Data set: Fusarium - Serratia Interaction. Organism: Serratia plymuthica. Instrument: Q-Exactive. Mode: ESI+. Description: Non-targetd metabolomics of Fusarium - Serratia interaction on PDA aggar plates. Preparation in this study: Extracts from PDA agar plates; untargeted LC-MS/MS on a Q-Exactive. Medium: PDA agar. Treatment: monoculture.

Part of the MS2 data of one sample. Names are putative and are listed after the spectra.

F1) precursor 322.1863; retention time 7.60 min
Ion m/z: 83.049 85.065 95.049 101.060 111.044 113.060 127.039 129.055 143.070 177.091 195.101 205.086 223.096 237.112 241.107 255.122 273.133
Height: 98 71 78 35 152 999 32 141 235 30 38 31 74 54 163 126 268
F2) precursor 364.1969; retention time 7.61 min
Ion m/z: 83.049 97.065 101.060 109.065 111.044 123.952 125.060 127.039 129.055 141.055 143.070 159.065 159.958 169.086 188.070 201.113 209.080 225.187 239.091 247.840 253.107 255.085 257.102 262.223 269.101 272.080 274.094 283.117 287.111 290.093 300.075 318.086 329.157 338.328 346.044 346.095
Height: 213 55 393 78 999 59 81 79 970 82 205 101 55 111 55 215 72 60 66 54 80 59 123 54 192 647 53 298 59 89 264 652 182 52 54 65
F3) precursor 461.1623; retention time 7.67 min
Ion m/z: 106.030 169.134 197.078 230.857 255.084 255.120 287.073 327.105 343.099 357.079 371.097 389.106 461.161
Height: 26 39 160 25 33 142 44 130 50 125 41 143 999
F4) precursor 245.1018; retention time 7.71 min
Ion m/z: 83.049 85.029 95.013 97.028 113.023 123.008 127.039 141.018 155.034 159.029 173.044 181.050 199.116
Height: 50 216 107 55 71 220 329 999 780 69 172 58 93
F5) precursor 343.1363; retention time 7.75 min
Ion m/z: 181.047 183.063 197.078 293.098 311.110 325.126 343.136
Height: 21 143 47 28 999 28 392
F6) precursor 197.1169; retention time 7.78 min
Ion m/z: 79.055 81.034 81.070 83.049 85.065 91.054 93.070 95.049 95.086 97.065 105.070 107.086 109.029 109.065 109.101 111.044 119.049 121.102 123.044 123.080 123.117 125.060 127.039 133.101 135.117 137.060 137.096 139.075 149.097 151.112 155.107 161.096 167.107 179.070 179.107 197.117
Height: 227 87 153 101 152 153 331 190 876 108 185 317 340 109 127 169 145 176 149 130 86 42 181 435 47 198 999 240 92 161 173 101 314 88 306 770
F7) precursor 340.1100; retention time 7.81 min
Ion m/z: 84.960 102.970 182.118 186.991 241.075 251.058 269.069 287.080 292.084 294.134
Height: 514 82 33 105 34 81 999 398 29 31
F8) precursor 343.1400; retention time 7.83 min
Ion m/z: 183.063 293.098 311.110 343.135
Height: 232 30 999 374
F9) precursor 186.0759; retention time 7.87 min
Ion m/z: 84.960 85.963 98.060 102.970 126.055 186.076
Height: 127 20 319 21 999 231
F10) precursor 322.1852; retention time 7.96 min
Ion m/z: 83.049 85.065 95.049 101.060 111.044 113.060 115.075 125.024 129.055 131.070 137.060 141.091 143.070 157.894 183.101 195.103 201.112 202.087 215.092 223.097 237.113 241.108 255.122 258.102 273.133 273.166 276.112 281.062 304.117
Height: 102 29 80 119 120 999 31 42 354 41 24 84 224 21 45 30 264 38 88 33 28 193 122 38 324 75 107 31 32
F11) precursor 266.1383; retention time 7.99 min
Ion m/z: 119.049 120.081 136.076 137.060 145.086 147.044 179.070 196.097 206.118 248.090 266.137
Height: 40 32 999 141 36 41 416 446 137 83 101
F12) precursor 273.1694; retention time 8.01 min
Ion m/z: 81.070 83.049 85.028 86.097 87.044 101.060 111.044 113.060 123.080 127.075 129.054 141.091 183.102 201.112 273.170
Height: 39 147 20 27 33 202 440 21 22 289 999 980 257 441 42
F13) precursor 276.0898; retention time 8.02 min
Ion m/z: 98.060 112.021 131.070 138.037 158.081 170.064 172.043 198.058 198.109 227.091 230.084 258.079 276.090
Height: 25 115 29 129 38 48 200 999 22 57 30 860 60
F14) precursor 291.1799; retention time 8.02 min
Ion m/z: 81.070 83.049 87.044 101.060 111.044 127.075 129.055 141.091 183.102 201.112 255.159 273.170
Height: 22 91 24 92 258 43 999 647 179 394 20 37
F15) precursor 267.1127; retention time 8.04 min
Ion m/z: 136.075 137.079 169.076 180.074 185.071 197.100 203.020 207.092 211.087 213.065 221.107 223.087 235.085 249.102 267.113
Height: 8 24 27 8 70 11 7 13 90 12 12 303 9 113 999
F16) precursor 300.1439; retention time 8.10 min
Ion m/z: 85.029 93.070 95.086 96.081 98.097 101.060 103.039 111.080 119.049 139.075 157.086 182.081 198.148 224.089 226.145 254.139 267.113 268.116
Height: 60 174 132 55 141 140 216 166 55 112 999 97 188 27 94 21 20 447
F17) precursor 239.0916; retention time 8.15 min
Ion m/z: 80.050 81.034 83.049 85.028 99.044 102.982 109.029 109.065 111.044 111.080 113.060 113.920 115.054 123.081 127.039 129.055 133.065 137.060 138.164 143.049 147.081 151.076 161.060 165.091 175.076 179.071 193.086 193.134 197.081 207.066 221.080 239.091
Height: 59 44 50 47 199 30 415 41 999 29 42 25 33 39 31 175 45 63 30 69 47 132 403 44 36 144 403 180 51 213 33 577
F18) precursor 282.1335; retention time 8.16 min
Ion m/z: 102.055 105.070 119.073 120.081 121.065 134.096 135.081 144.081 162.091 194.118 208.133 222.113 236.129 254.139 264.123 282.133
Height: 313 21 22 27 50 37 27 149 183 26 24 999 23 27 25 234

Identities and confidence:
F1 (322.1863): Ion C14H28NO7+, likely [M+NH4]+ of C14H24O7; structure open.
Peak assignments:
  273.133 C13H21O6+
  255.122 C13H19O5+
  241.107 C12H17O5+
  237.112 C13H17O4+
  223.096 C12H15O4+
  143.070 C7H11O3+
  129.055 C6H9O3+
  113.060 C6H9O2+
  111.044 C6H7O2+
  95.049 C6H7O+
  85.065 C5H9O+
  83.049 C5H7O+
F2 (364.1969): Ion C16H30NO8+, likely [M+NH4]+ of C16H26O8; structure open.
Peak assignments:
  287.111 C13H19O7+
  283.117 C14H19O6+
  269.101 C13H17O6+
  253.107 C13H17O5+
  201.113 C10H17O4+
  188.070 C11H10NO2+
  169.086 C9H13O3+
  159.065 C7H11O4+
  143.070 C7H11O3+
  141.055 C7H9O3+
  129.055 C6H9O3+
  127.039 C6H7O3+
  125.060 C7H9O2+
  111.044 C6H7O2+
  109.065 C7H9O+
  101.060 C5H9O2+
  97.065 C6H9O+
  83.049 C5H7O+
F3 (461.1623): Unassigned.
F4 (245.1018): Ion C11H17O6+, likely [M+H]+ of C11H16O6; structure open.
Peak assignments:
  181.050 C9H9O4+
  173.044 C7H9O5+
  159.029 C6H7O5+
  155.034 C7H7O4+
  141.018 C6H5O4+
  127.039 C6H7O3+
  113.023 C5H5O3+
  97.028 C5H5O2+
  95.013 C5H3O2+
  85.029 C4H5O2+
  83.049 C5H7O+
F5 (343.1363): Ion C14H24NaO8+, likely [M+Na]+ of C14H24O8; structure open. Estimated probability 0.98.
Peak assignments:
  343.136 C14H24NaO8+ (precursor)
  311.110 C13H20NaO7+
  197.078 C8H14NaO4+
  183.063 C7H12NaO4+
F6 (197.1169): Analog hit: Dihydrojasmonic Acid | CCCCCC1C(=O)CCC1CC(=O)O | [M+H-H2O]+ | delta +1.9793 | +O -CH2. That gives C11H17O3+. Treat the relationship as a lead only.
Peak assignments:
  197.117 C11H17O3+ (precursor)
  179.107 C11H15O2+
  161.096 C11H13O+
  155.107 C9H15O2+
  151.112 C10H15O+
  139.075 C8H11O2+
  137.096 C9H13O+
  137.060 C8H9O2+
  135.117 C10H15+
  133.101 C10H13+
  127.039 C6H7O3+
  125.060 C7H9O2+
  123.080 C8H11O+
  123.044 C7H7O2+
  121.102 C9H13+
  119.049 C8H7O+
  111.044 C6H7O2+
  109.101 C8H13+
  109.065 C7H9O+
  109.029 C6H5O2+
  107.086 C8H11+
  105.070 C8H9+
  97.065 C6H9O+
  95.086 C7H11+
  95.049 C6H7O+
  93.070 C7H9+
  91.054 C7H7+
  85.065 C5H9O+
  83.049 C5H7O+
  81.070 C6H9+
  81.034 C5H5O+
  79.055 C6H7+
F7 (340.1100): Not annotated.
F8 (343.1400): Not annotated.
F9 (186.0759): Ion formula C8H12NO4+; adduct and structure open.
Peak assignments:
  186.076 C8H12NO4+ (precursor)
  126.055 C6H8NO2+
  98.060 C5H8NO+
Candidates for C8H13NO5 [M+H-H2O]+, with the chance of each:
  2-(2-oxopropylamino)pentanedioic acid, CC(=O)CNC(CCC(=O)O)C(=O)O, p=25%
  other, p=75%
F10 (322.1852): Ion C14H28NO7+, likely [M+NH4]+ of C14H24O7; structure open. Estimated probability 0.96.
Peak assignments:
  273.133 C13H21O6+
  255.122 C13H19O5+
  241.108 C12H17O5+
  201.112 C10H17O4+
  143.070 C7H11O3+
  141.091 C8H13O2+
  131.070 C6H11O3+
  129.055 C6H9O3+
  125.024 C6H5O3+
  113.060 C6H9O2+
  111.044 C6H7O2+
  101.060 C5H9O2+
  95.049 C6H7O+
  83.049 C5H7O+
F11 (266.1383): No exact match. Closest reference: 3-hydroxypentanoyl tyrosine, CCC(O)CC(=O)NC(Cc1ccc(O)cc1)C(=O)O ([M+H]+ 282.1336), shifted by -15.9949 (-O). Likely C14H19NO4, observed as [M+H]+. Most simply one oxygen fewer (a deoxy form), position undetermined. The formula is firmer than the structure.
Peak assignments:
  266.137 C14H20NO4+ (precursor)
  206.118 C12H16NO2+
  196.097 C10H14NO3+
  179.070 C10H11O3+
  147.044 C9H7O2+
  137.060 C8H9O2+
  136.076 C8H10NO+
  120.081 C8H10N+
  119.049 C8H7O+
F12 (273.1694): Ion formula C14H25O5+; adduct and structure open. This ion alone may not settle the call. Estimated probability 0.97.
Peak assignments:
  273.170 C14H25O5+ (precursor)
  201.112 C10H17O4+
  183.102 C10H15O3+
  141.091 C8H13O2+
  129.054 C6H9O3+
  127.075 C7H11O2+
  111.044 C6H7O2+
  101.060 C5H9O2+
  83.049 C5H7O+
F13 (276.0898): Ion C11H18NO5S+, likely [M+H]+ of C11H17NO5S; structure open. Class: Carboxylic acids and derivatives. Estimated probability 0.95.
Peak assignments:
  276.090 C11H18NO5S+ (precursor)
  258.079 C11H16NO4S+
  227.091 C11H15O5+
  198.058 C9H12NO2S+
  172.043 C7H10NO2S+
  170.064 C8H12NOS+
  138.037 C7H8NS+
  112.021 C5H6NS+
F14 (291.1799): Ion C14H27O6+, likely [M+H]+ of C14H26O6; structure open. Class: Fatty Acyls. Estimated probability 0.99.
Peak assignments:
  201.112 C10H17O4+
  141.091 C8H13O2+
  129.055 C6H9O3+
  127.075 C7H11O2+
  111.044 C6H7O2+
  101.060 C5H9O2+
  83.049 C5H7O+
F15 (267.1127): Ion formula C16H15N2O2+; adduct and structure open. Estimated probability 1.00.
Peak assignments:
  267.113 C16H15N2O2+ (precursor)
  249.102 C16H13N2O+
  223.087 C14H11N2O+
  221.107 C15H13N2+
  213.065 C12H9N2O2+
  211.087 C13H11N2O+
  207.092 C14H11N2+
  185.071 C11H9N2O+
  169.076 C11H9N2+
F16 (300.1439): Ion formula C14H22NO6+; adduct and structure open.
Peak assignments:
  226.145 C12H20NO3+
  198.148 C11H20NO2+
  182.081 C9H12NO3+
  157.086 C8H13O3+
  139.075 C8H11O2+
  119.049 C8H7O+
  111.080 C7H11O+
  103.039 C4H7O3+
  101.060 C5H9O2+
  98.097 C6H12N+
  96.081 C6H10N+
  95.086 C7H11+
  93.070 C7H9+
  85.029 C4H5O2+
F17 (239.0916): Ion C12H15O5+, likely [M+H]+ of C12H14O5; structure open. Estimated probability 0.72.
Peak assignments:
  239.091 C12H15O5+ (precursor)
  207.066 C11H11O4+
  197.081 C10H13O4+
  193.086 C11H13O3+
  179.071 C10H11O3+
  165.091 C10H13O2+
  161.060 C10H9O2+
  151.076 C9H11O2+
  147.081 C10H11O+
  143.049 C10H7O+
  137.060 C8H9O2+
  133.065 C9H9O+
  129.055 C6H9O3+
  113.060 C6H9O2+
  111.044 C6H7O2+
  109.065 C7H9O+
  109.029 C6H5O2+
  99.044 C5H7O2+
  85.028 C4H5O2+
  83.049 C5H7O+
  81.034 C5H5O+
Candidates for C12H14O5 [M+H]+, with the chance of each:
  4-(2,5-dimethyl-4-oxofuran-3-yl)oxy-2,5-dimethylfuran-3-one, CC1=C(OC2=C(C)OC(C)C2=O)C(=O)C(C)O1, p=17%
  CC1(OC2(C)CC=C(C=O)O2)CC=C(C=O)O1, p=6%
  other, p=77%
F18 (282.1335): Ion C14H20NO5+, likely [M+H]+ of C14H19NO5; structure open. Estimated probability 0.99.
Peak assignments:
  282.133 C14H20NO5+ (precursor)
  222.113 C12H16NO3+
  162.091 C10H12NO+
  144.081 C10H10N+
  121.065 C8H9O+
  102.055 C4H8NO2+
Candidates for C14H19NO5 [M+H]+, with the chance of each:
  COC(=O)C(CO)NC(Cc1ccccc1)C(=O)OC (in silico), p=14%
  other, p=86%
